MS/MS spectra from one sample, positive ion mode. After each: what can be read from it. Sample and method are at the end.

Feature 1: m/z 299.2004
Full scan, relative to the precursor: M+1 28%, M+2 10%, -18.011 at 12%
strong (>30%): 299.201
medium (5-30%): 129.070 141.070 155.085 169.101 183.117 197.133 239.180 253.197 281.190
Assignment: The ion is C20H27O2+. tR 687 s. CE 32.
Annotated peaks: 129.070 C10H9+ | 141.070 C11H9+ | 155.085 C12H11+ | 169.101 C13H13+ | 183.117 C14H15+ | 197.133 C15H17+ | 239.180 C18H23+ | 281.190 C20H25O+ | 299.201 C20H27O2+ precursor

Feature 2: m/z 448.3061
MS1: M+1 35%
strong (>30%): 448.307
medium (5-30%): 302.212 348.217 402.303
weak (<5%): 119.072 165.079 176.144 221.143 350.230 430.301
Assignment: The ion is C26H42NO5+. tR 689 s. CE 32.
Annotated peaks: 119.072 C8H9N+• | 165.079 C9H11NO2+• | 176.144 C12H18N+ | 302.212 C19H28NO2+ | 348.217 C20H30NO4+ | 448.307 C26H42NO5+ precursor

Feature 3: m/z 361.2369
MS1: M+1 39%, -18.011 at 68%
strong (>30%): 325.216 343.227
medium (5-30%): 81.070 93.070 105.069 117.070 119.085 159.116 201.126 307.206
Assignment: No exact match. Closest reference: Carda-5,20(22)-dienolide, 3,14-dihydroxy-, (3beta,9xi)-, CC12CCC(O)CC1=CCC1C2CCC2(C)C(C3=CC(=O)OC3)CCC12O ([M+H]+ 373.2373), shifted by -12.0000 (-C). (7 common, 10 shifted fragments) Ion C22H33O4+, neutral C22H32O4. Treat the relationship as a lead only. tR 690 s. CE 32.
Annotated peaks: 81.070 C6H9+ | 93.070 C7H9+ | 105.069 C8H9+ | 117.070 C9H9+ | 119.085 C9H11+ | 159.116 C12H15+ | 307.206 C22H27O+ | 325.216 C22H29O2+ | 343.227 C22H31O3+

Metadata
Acquired on: Thermo Q Exactive HF-X Orbitrap
Run type: pooled QC
Sample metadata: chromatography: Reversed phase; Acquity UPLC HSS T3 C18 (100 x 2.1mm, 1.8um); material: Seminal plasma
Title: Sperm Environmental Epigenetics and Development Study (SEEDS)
